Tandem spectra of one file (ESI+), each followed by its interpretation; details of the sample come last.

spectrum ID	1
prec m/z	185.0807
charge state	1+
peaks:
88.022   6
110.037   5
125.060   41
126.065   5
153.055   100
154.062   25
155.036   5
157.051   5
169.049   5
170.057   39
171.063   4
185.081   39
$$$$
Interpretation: Ion C9H13O4+, likely [M+H]+ of C9H12O4; structure open. Likely class: Phenols. tR 0.2 min.
Assigned peaks: 185.081: precursor; 170.057: C8H10O4+•; 169.049: C8H9O4+ (loss of CH4); 154.062: C8H10O3+•; 153.055: C8H9O3+ (loss of CH4O); 125.060: C7H9O2+ (loss of C2H4O2)

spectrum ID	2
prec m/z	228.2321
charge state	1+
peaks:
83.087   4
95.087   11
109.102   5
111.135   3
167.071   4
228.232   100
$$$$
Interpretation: Composition C14H30NO+; not identified further. tR 0.2 min.
Assigned peaks: 228.232: precursor; 109.102: C8H13+; 95.087: C7H11+; 83.087: C6H11+

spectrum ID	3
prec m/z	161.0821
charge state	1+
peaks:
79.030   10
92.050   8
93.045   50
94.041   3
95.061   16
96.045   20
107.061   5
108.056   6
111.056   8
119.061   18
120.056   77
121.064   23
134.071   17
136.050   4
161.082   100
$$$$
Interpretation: Composition C8H9N4+; not identified further. tR 0.3 min.
Assigned peaks: 161.082: precursor; 134.071: C7H8N3+ (loss of HCN); 121.064: C6H7N3+•; 120.056: C6H6N3+ (loss of C2H3N); 119.061: C7H7N2+ (loss of CH2N2); 108.056: C5H6N3+ (loss of C3H3N); 107.061: C6H7N2+ (loss of C2H2N2); 95.061: C5H7N2+ (loss of C3H2N2); 94.041: C4H4N3+ (loss of C4H5N); 93.045: C5H5N2+ (loss of C3H4N2); 92.050: C6H6N+ (loss of C2H3N3); 79.030: C4H3N2+ (loss of C4H6N2)

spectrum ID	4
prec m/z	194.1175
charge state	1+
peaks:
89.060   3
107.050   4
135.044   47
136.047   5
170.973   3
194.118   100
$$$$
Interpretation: Composition C11H16NO2+; not identified further. tR 1.1 min.
Assigned peaks: 194.118: precursor; 135.044: C8H7O2+ (loss of C3H9N); 107.050: C7H7O+ (loss of C4H9NO)

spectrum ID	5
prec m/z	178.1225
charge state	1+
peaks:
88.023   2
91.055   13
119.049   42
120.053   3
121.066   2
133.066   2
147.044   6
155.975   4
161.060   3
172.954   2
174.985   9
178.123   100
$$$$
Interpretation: Composition C11H16NO+; not identified further. tR 1.6 min.
Assigned peaks: 178.123: precursor; 133.066: C9H9O+ (loss of C2H7N); 119.049: C8H7O+ (loss of C3H9N); 91.055: C7H7+ (loss of C4H9NO)

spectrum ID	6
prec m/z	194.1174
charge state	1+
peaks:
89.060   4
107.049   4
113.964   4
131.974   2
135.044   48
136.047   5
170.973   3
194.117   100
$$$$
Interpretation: Composition C11H16NO2+; not identified further. tR 1.6 min.
Assigned peaks: 194.117: precursor; 135.044: C8H7O2+ (loss of C3H9N); 107.049: C7H7O+ (loss of C4H9NO)

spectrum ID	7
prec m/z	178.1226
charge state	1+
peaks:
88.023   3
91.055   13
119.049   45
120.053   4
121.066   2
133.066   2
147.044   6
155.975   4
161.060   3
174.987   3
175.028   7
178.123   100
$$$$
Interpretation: Composition C11H16NO+; not identified further. tR 2.8 min.
Assigned peaks: 178.123: precursor; 119.049: C8H7O+ (loss of C3H9N); 91.055: C7H7+ (loss of C4H9NO)

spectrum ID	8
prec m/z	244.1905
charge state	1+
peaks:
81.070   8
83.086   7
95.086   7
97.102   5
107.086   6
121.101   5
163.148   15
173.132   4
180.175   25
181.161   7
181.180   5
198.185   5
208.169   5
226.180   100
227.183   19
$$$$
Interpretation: Ion C13H26NO3+, likely [M+H]+ of C13H25NO3; structure open. Likely class: Fatty Acyls. tR 3.8 min.
Chance of each structure for C13H25NO3 [M+H]+: 13-amino-13-oxotridecanoic acid, NC(=O)CCCCCCCCCCCC(=O)O (in silico) 0.21; none of these 0.79
Assigned peaks: 226.180: C13H24NO2+ (loss of H2O); 208.169: C13H22NO+ (loss of 2 H2O); 198.185: C12H24NO+ (loss of CH2O2); 180.175: C12H22N+ (loss of CH2O2 + H2O); 173.132: C13H17+ (loss of H9NO3); 163.148: C12H19+ (loss of CH7NO3); 121.101: C9H13+; 107.086: C8H11+; 97.102: C7H13+; 95.086: C7H11+; 83.086: C6H11+; 81.070: C6H9+

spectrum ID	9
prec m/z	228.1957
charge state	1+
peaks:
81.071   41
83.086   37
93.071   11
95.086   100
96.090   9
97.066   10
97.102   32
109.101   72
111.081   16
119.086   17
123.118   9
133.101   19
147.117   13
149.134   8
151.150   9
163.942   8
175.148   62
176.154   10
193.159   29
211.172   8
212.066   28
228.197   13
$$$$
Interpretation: Composition C13H26NO2+; not identified further. tR 4.1 min.
Assigned peaks: 228.197: precursor; 193.159: C13H21O+ (loss of H2O + NH3); 175.148: C13H19+ (loss of 2 H2O + NH3); 147.117: C11H15+ (loss of C2H11NO2); 133.101: C10H13+ (loss of C3H13NO2); 119.086: C9H11+; 111.081: C7H11O+; 109.101: C8H13+; 97.102: C7H13+; 97.066: C6H9O+; 95.086: C7H11+; 83.086: C6H11+; 81.071: C6H9+

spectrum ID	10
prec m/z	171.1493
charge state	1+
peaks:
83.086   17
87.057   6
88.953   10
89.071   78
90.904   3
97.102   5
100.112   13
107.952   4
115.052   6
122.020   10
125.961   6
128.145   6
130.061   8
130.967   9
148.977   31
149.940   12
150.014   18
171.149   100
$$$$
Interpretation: Ion C9H19N2O+, likely [M+H]+ of C9H18N2O; structure open. tR 4.1 min.
Chance of each structure for C9H18N2O [M+H]+: 1-Cyclohexyl-3-ethylurea, CCNC(=O)NC1CCCCC1 0.13; none of these 0.87
Assigned peaks: 171.149: precursor; 100.112: C6H14N+ (loss of C3H5NO); 97.102: C7H13+ (loss of C2H6N2O); 89.071: C3H9N2O+ (loss of C6H10); 83.086: C6H11+ (loss of C3H8N2O)

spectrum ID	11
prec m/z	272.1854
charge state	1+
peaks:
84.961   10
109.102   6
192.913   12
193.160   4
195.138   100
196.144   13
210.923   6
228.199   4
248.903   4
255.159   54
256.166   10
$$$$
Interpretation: Ion C14H26NO4+, likely [M+NH4]+ of C14H22O4; structure open. tR 4.3 min.
Assigned peaks: 255.159: C14H23O4+ (loss of NH3); 195.138: C12H19O2+ (loss of C2H7NO2); 193.160: C13H21O+ (loss of CH5NO3); 109.102: C8H13+

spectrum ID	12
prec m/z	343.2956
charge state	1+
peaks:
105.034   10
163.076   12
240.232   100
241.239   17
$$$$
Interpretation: Composition C19H39N2O3+; not identified further. Likely class: Carboxylic acids and derivatives. tR 4.3 min.
Assigned peaks: 240.232: C15H30NO+; 163.076: C10H11O2+; 105.034: C7H5O+

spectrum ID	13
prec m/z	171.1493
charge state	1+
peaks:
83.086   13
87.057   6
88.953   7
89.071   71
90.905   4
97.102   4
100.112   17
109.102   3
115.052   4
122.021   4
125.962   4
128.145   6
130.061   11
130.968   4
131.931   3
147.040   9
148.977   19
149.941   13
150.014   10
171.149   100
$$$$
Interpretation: Ion C9H19N2O+, likely [M+H]+ of C9H18N2O; structure open. tR 4.8 min.
Chance of each structure for C9H18N2O [M+H]+: 1-Cyclohexyl-3-ethylurea, CCNC(=O)NC1CCCCC1 0.13; none of these 0.87
Assigned peaks: 171.149: precursor; 109.102: C8H13+ (loss of CH6N2O); 100.112: C6H14N+ (loss of C3H5NO); 97.102: C7H13+ (loss of C2H6N2O); 89.071: C3H9N2O+ (loss of C6H10); 83.086: C6H11+ (loss of C3H8N2O)

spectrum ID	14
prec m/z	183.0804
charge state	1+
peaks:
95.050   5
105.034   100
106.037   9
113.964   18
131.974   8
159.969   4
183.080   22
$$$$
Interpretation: C13H10O, seen as [M+H]+; assigned to Benzophenone, O=C(c1ccccc1)c1ccccc1. Likely class: Benzene and substituted derivatives. tR 4.8 min.
Chance of each structure for C13H10O [M+H]+: Benzophenone, O=C(c1ccccc1)c1ccccc1 0.95; none of these 0.05
Assigned peaks: 183.080: precursor; 105.034: C7H5O+ benzoyl; 95.050: C6H7O+ (loss of C7H4)

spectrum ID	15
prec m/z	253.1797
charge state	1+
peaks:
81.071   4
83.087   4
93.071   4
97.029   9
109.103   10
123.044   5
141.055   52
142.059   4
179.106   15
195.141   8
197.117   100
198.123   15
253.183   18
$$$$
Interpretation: Ion C15H25O3+, likely [M+H]+ of C15H24O3; structure open. tR 5.0 min.
Assigned peaks: 253.183: precursor; 197.117: C11H17O3+ (loss of C4H8); 179.106: C11H15O2+ (loss of C4H10O); 141.055: C7H9O3+; 123.044: C7H7O2+; 97.029: C5H5O2+; 93.071: C7H9+; 83.087: C6H11+

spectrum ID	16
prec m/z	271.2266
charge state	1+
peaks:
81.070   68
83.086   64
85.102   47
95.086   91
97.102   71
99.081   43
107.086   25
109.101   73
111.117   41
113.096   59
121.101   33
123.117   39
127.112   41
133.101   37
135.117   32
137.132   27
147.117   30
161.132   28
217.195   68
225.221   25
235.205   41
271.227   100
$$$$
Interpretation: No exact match. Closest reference: 12-Hydroxy lauric acid, O=C(O)CCCCCCCCCCCO ([M+H]+ 217.1798), shifted by +54.0470 (+C4H6). Formula C16H30O3, [M+H]+. Treat the relationship as a lead only. tR 5.3 min.
Assigned peaks: 271.227: precursor; 235.205: C16H27O+ (loss of 2 H2O); 217.195: C16H25+ (loss of 3 H2O); 147.117: C11H15+; 137.132: C10H17+; 135.117: C10H15+; 133.101: C10H13+; 127.112: C8H15O+; 123.117: C9H15+; 121.101: C9H13+; 113.096: C7H13O+; 111.117: C8H15+; 109.101: C8H13+; 107.086: C8H11+; 99.081: C6H11O+; 97.102: C7H13+; 95.086: C7H11+; 85.102: C6H13+; 83.086: C6H11+; 81.070: C6H9+

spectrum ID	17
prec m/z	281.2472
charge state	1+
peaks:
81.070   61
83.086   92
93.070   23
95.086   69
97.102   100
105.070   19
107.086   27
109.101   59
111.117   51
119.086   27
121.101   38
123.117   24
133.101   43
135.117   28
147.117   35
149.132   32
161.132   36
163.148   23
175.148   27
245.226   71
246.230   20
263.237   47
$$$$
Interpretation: Composition C18H33O2+; not identified further. Likely class: Fatty Acyls. tR 5.4 min.
Assigned peaks: 245.226: C18H29+ (loss of 2 H2O); 163.148: C12H19+; 149.132: C11H17+; 147.117: C11H15+; 135.117: C10H15+; 133.101: C10H13+; 123.117: C9H15+; 121.101: C9H13+; 119.086: C9H11+; 111.117: C8H15+; 109.101: C8H13+; 107.086: C8H11+; 105.070: C8H9+; 97.102: C7H13+; 95.086: C7H11+; 93.070: C7H9+; 83.086: C6H11+; 81.070: C6H9+

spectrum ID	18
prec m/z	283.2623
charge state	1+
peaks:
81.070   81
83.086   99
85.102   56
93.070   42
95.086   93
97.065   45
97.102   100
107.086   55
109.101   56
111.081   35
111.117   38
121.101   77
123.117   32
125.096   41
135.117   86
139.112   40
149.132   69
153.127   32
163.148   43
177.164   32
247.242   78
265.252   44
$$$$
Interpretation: Composition C18H35O2+; not identified further. tR 5.4 min.
Assigned peaks: 247.242: C18H31+ (loss of 2 H2O); 153.127: C10H17O+; 149.132: C11H17+; 139.112: C9H15O+; 135.117: C10H15+; 125.096: C8H13O+; 123.117: C9H15+; 121.101: C9H13+; 111.117: C8H15+; 111.081: C7H11O+; 109.101: C8H13+; 107.086: C8H11+; 97.102: C7H13+; 97.065: C6H9O+; 95.086: C7H11+; 93.070: C7H9+; 85.102: C6H13+; 83.086: C6H11+; 81.070: C6H9+

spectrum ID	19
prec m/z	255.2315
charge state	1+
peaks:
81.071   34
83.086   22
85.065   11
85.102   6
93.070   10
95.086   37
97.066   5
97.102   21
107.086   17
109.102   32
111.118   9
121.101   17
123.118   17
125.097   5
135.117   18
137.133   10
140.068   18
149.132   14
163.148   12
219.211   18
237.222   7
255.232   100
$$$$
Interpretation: Composition C16H31O2+; not identified further. tR 5.4 min.
Assigned peaks: 255.232: precursor; 237.222: C16H29O+ (loss of H2O); 219.211: C16H27+ (loss of 2 H2O); 137.133: C10H17+; 135.117: C10H15+; 121.101: C9H13+; 109.102: C8H13+; 107.086: C8H11+; 97.102: C7H13+; 95.086: C7H11+; 93.070: C7H9+; 85.102: C6H13+; 85.065: C5H9O+; 83.086: C6H11+; 81.071: C6H9+

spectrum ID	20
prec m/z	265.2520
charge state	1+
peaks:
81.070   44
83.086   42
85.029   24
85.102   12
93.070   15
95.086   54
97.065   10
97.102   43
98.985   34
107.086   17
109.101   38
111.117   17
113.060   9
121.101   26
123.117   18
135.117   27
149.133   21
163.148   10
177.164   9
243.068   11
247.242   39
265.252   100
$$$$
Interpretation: Composition C18H33O+; not identified further. tR 5.6 min.
Assigned peaks: 265.252: precursor; 247.242: C18H31+ (loss of H2O); 177.164: C13H21+ (loss of C5H12O); 163.148: C12H19+; 149.133: C11H17+; 135.117: C10H15+; 123.117: C9H15+; 121.101: C9H13+; 111.117: C8H15+; 109.101: C8H13+; 107.086: C8H11+; 97.102: C7H13+; 97.065: C6H9O+; 95.086: C7H11+; 93.070: C7H9+; 85.102: C6H13+; 83.086: C6H11+; 81.070: C6H9+

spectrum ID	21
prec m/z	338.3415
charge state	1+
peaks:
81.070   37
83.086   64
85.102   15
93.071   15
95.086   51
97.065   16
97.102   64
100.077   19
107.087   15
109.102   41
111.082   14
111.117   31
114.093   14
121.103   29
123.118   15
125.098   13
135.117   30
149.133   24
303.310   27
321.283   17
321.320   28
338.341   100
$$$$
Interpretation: Composition C22H44NO+; not identified further. Likely class: Fatty Acyls. tR 5.7 min.
Assigned peaks: 338.341: precursor; 149.133: C11H17+; 135.117: C10H15+; 123.118: C9H15+; 111.117: C8H15+; 109.102: C8H13+; 107.087: C8H11+; 97.102: C7H13+; 97.065: C6H9O+; 95.086: C7H11+; 83.086: C6H11+; 81.070: C6H9+

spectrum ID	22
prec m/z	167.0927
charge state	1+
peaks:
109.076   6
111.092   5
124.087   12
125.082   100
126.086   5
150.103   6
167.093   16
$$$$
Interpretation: Composition C7H11N4O+; not identified further. tR 5.8 min.
Assigned peaks: 167.093: precursor; 125.082: C5H9N4+ (loss of C2H2O); 124.087: C6H10N3+ (loss of HNCO); 111.092: C6H11N2+ (loss of CN2O); 109.076: C6H9N2+ (loss of CH2N2O)

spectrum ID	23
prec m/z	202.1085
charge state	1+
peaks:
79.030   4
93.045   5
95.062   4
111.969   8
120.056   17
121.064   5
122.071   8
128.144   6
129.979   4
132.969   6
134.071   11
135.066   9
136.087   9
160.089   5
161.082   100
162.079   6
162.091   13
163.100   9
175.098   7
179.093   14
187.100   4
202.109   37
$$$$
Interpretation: Composition C10H12N5+; not identified further. tR 5.8 min.
Assigned peaks: 202.109: precursor; 175.098: C9H11N4+ (loss of HCN); 162.091: C8H10N4+•; 161.082: C8H9N4+ (loss of C2H3N); 136.087: C7H10N3+ (loss of C3H2N2); 135.066: C6H7N4+ (loss of C4H5N); 134.071: C7H8N3+ (loss of C3H4N2); 122.071: C6H8N3+ (loss of C4H4N2); 120.056: C6H6N3+ (loss of C4H6N2); 93.045: C5H5N2+; 79.030: C4H3N2+

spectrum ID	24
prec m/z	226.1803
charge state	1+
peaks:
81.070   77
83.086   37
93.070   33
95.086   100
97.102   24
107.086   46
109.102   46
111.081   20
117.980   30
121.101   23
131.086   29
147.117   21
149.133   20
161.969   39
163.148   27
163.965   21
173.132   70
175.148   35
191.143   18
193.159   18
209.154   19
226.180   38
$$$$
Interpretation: Composition C13H24NO2+; not identified further. tR 5.8 min.
Assigned peaks: 226.180: precursor; 209.154: C13H21O2+ (loss of NH3); 191.143: C13H19O+ (loss of H2O + NH3); 173.132: C13H17+ (loss of 2 H2O + NH3); 163.148: C12H19+ (loss of CH5NO2); 149.133: C11H17+ (loss of C2H7NO2); 147.117: C11H15+ (loss of C2H9NO2); 131.086: C10H11+ (loss of C3H13NO2); 121.101: C9H13+; 111.081: C7H11O+; 109.102: C8H13+; 107.086: C8H11+; 97.102: C7H13+; 95.086: C7H11+; 93.070: C7H9+; 83.086: C6H11+; 81.070: C6H9+

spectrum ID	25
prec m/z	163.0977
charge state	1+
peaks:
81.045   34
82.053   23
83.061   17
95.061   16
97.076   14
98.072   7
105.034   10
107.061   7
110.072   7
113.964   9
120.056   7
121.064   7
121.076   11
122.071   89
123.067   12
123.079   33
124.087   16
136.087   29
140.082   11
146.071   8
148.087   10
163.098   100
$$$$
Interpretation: Composition C8H11N4+; not identified further. tR 5.8 min.
Assigned peaks: 163.098: precursor; 146.071: C8H8N3+ (loss of NH3); 136.087: C7H10N3+ (loss of HCN); 124.087: C6H10N3+ (loss of C2HN); 123.079: C6H9N3+•; 123.067: C5H7N4+ (loss of C3H4); 122.071: C6H8N3+ (loss of C2H3N); 121.076: C7H9N2+ (loss of CH2N2); 120.056: C6H6N3+ (loss of C2H5N); 110.072: C5H8N3+ (loss of C3H3N); 107.061: C6H7N2+ (loss of C2H4N2); 98.072: C4H8N3+ (loss of C4H3N); 97.076: C5H9N2+ (loss of C3H2N2); 95.061: C5H7N2+ (loss of C3H4N2); 83.061: C4H7N2+ (loss of C4H4N2); 81.045: C4H5N2+ (loss of C4H6N2)

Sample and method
Listed for the study as a whole: Homo sapiens, environmental samples
MS platform: Orbitrap (Q-Exactive)
Study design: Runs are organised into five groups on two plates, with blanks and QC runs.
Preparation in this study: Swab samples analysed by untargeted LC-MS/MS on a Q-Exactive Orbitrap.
Material: swab
